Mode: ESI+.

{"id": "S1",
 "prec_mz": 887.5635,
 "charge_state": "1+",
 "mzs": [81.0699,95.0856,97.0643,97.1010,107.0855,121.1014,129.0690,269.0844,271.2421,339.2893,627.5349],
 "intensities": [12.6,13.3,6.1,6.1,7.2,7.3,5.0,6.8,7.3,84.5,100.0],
 "assignment": ["C6H9+","C7H11+","C6H9O+","C7H13+","C8H11+","C9H13+","C10H9+","","C20H31+","C21H39O3+","C41H71O4+"]}
Annotation: Ion C47H84O13P+, likely [M+H]+ of C47H83O13P; structure open. Class: Glycerophospholipids.

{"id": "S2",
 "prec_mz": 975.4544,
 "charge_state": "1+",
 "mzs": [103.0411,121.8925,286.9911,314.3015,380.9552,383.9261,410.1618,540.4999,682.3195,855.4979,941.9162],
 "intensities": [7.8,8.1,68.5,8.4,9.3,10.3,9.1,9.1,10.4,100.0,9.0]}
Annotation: Unknown.

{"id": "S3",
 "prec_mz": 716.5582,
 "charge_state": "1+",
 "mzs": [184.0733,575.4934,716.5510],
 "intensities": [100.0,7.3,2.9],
 "assignment": ["C5H15NO4P+","","precursor"]}
Annotation: Ion C40H79NO7P+, likely [M+H]+ of C40H78NO7P; structure open.

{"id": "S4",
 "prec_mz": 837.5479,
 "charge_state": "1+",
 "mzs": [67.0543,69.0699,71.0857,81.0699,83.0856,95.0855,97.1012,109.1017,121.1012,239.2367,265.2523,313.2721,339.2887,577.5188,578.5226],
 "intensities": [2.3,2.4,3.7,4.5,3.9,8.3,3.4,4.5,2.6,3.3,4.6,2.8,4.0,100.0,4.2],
 "assignment": ["","","","C6H9+","","C7H11+","","C8H13+","","","C18H33O+","","","C37H69O4+",""]}
Annotation: Ion C43H82O13P+, likely [M+H]+ of C43H81O13P; structure open.

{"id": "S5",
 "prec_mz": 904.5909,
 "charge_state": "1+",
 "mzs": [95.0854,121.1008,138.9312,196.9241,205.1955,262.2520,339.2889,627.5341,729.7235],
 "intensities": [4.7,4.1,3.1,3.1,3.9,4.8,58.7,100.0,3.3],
 "assignment": ["C7H11+","C9H13+","","","","C18H32N+","C21H39O3+","C41H71O4+",""]}
Annotation: Level 3: PI 38:4 | C47H83O13P | [M+NH4]+.

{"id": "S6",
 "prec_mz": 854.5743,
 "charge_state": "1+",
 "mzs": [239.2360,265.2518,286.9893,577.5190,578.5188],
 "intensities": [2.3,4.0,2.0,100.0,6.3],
 "assignment": ["","C18H33O+","","C37H69O4+",""]}
Annotation: Level 3: PI 34:1 | C43H81O13P | [M+NH4]+.

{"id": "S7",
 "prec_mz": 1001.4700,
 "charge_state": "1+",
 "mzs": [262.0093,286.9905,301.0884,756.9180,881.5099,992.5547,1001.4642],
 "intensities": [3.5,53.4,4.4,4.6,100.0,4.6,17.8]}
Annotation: Unknown.

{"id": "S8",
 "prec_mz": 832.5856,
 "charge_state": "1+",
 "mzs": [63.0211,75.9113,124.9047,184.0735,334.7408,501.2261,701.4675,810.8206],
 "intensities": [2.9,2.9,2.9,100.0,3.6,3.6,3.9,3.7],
 "assignment": ["","","","C5H15NO4P+","","","",""]}
Annotation: Fragments are those of a phosphatidylcholine. Mass fits PC 40:7, C48H82NO8P, as [M+H]+. Sum composition; the individual chains are not resolved.

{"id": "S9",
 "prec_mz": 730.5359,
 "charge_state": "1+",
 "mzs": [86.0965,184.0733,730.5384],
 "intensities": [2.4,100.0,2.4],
 "assignment": ["","C5H15NO4P+","precursor"]}
Annotation: The ion is C40H77NO8P+. Class: Glycerophospholipids.

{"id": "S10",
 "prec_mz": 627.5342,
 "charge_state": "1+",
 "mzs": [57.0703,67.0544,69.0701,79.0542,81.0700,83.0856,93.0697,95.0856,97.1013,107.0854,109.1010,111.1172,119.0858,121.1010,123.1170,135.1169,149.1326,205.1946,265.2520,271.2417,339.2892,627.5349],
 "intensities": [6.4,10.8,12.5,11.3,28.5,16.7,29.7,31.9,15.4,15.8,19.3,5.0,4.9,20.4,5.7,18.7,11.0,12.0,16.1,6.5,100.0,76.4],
 "assignment": ["C4H9+","C5H7+","C5H9+","C6H7+","C6H9+","C6H11+","C7H9+","C7H11+","C7H13+","C8H11+","C8H13+","C8H15+","C9H11+","C9H13+","C9H15+","C10H15+","C11H17+","C15H25+","C18H33O+","C20H31+","C21H39O3+","precursor"]}
Annotation: Ion C41H71O4+, likely [M+H-H2O]+ of C41H72O5; structure open. Class: Glycerolipids.

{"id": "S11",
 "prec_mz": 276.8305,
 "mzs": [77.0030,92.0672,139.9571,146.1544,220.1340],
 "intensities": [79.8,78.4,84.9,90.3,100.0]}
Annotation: Unassigned.

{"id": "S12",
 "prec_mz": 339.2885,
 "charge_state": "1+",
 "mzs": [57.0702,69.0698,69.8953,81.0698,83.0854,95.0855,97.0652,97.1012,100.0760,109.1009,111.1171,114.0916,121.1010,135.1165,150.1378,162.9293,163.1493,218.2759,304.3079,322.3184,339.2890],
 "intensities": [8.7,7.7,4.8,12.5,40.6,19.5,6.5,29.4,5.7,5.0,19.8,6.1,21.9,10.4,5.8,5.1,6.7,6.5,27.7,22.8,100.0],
 "assignment": ["C4H9+","C5H9+","","C6H9+","C6H11+","C7H11+","C6H9O+","C7H13+","","C8H13+","C8H15+","","C9H13+","C10H15+","","","","","","","precursor"]}
Annotation: The ion is C21H39O3+. May be an in-source fragment.

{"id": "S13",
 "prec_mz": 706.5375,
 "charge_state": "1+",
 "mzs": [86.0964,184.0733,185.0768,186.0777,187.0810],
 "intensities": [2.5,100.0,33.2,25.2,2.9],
 "assignment": ["","C5H15NO4P+","","",""]}
Annotation: phosphatidylcholine; PC 30:0; C38H76NO8P; [M+H]+. Only the total of carbons and double bonds is known.

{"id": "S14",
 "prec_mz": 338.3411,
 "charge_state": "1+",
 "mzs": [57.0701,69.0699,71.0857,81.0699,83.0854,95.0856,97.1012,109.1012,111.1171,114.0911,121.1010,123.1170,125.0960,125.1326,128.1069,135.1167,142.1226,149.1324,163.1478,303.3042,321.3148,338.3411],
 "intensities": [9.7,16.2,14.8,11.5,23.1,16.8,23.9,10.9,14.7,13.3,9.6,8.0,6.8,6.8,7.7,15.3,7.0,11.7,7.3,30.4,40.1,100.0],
 "assignment": ["C4H9+","C5H9+","C5H11+","C6H9+","C6H11+","C7H11+","C7H13+","C8H13+","C8H15+","C6H12NO+","C9H13+","C9H15+","C8H13O+","C9H17+","C7H14NO+","C10H15+","C8H16NO+","C11H17+","C12H19+","C22H39+ (H2O + NH3 lost)","C22H41O+ (NH3 lost)","precursor"]}
Annotation: Lipid FA 22:1 amide (C22H43NO, [M+H]+), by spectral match. Double-bond position and branching are not determined.

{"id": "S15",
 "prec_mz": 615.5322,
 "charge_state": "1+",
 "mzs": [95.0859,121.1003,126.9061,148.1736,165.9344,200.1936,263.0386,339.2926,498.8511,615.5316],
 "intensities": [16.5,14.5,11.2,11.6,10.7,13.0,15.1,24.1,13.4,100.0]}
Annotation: Unassigned.

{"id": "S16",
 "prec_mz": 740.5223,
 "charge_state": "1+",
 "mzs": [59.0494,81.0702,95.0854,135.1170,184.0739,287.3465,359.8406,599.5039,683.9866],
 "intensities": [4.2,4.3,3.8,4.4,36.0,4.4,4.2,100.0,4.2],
 "assignment": ["C3H7O+","C6H9+","","C10H15+","C5H15NO4P+","","","C39H67O4+",""]}
Annotation: The ion is C41H75NO8P+.

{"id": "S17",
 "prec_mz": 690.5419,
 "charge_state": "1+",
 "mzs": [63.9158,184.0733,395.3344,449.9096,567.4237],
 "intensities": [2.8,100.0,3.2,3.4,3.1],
 "assignment": ["","C5H15NO4P+","","",""]}
Annotation: Level 3: PC O-30:1 | C38H76NO7P | [M+H]+.

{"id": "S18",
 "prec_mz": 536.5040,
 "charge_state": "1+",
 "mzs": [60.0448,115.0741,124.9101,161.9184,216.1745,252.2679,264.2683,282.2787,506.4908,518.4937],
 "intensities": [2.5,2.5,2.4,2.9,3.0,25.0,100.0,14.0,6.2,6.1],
 "assignment": ["","","","","","C17H34N+","C18H34N+","C18H36NO+","","C34H64NO2+ (H2O lost)"]}
Annotation: Head-group and chain ions give ceramide: Cer 18:1;O2/16:1, C34H65NO3, [M+H]+. Double-bond positions are not determined.

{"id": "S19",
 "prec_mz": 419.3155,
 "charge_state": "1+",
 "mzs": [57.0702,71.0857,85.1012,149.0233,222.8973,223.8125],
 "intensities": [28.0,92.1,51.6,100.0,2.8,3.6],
 "assignment": ["C4H9+","C5H11+","C6H13+","C8H5O3+","",""]}
Annotation: Best formula C26H42O4 as [M+H]+; not identified further.

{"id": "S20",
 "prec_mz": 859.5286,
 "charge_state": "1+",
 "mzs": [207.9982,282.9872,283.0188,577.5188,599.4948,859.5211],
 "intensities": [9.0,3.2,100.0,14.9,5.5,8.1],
 "assignment": ["","","C6H13NaO9P+","","","precursor"]}
Annotation: Lipid PI 34:1 (C43H81O13P, [M+Na]+); chains and positions are not fixed.

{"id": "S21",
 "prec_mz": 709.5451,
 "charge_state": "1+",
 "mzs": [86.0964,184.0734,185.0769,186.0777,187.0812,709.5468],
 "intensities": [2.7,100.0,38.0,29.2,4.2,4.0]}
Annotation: Unknown.

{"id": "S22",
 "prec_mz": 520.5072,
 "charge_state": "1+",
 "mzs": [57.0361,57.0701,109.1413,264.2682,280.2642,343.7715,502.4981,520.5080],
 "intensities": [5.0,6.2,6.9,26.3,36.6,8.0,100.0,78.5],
 "assignment": ["","C4H9+","","C18H34N+","C18H34NO+","","C34H64NO+ (H2O lost)","precursor"]}
Annotation: The ion is C34H66NO2+.

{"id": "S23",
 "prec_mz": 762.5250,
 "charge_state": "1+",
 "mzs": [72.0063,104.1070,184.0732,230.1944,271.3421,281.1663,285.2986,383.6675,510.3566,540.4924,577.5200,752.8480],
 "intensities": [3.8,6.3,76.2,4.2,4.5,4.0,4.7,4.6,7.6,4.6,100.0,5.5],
 "assignment": ["","","","","","","","","C25H53NO7P+","","C37H69O4+",""]}
Annotation: Lipid: PS 34:1 (C40H76NO10P, [M+H]+). Only the total of carbons and double bonds is known.

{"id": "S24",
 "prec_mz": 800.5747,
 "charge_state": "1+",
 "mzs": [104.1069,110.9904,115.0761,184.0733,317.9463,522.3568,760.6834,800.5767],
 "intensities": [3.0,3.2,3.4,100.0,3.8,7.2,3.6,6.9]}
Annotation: No confident match or formula.

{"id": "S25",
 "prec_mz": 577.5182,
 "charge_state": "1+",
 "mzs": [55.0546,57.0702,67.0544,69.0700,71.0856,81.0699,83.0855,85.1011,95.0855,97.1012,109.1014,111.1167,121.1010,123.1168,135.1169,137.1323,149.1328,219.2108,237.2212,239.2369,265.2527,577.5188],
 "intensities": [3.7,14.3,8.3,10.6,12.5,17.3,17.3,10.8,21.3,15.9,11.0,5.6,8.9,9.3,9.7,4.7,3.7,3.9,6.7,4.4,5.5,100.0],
 "assignment": ["C4H7+","C4H9+","C5H7+","C5H9+","C5H11+","C6H9+","C6H11+","C6H13+","C7H11+","C7H13+","C8H13+","C8H15+","C9H13+","C9H15+","C10H15+","C10H17+","C11H17+","C16H27+","C16H29O+","C16H31O+","C18H33O+","precursor"]}
Annotation: The ion is C37H69O4+. Class: Glycerolipids.

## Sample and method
Organism or sample type: Homo sapiens
Acquired on: Thermo Q Exactive Orbitrap
Preparation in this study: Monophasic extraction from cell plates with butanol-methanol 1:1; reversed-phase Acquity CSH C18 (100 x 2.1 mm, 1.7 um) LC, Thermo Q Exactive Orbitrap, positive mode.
Run details: material: prostate cancer cells; strain: 22Rv1; genotype: THEM6 knockout 1 (CRISPR); extract: butanol-methanol 1:1; condition: 22rv1_T6_KO1
Project: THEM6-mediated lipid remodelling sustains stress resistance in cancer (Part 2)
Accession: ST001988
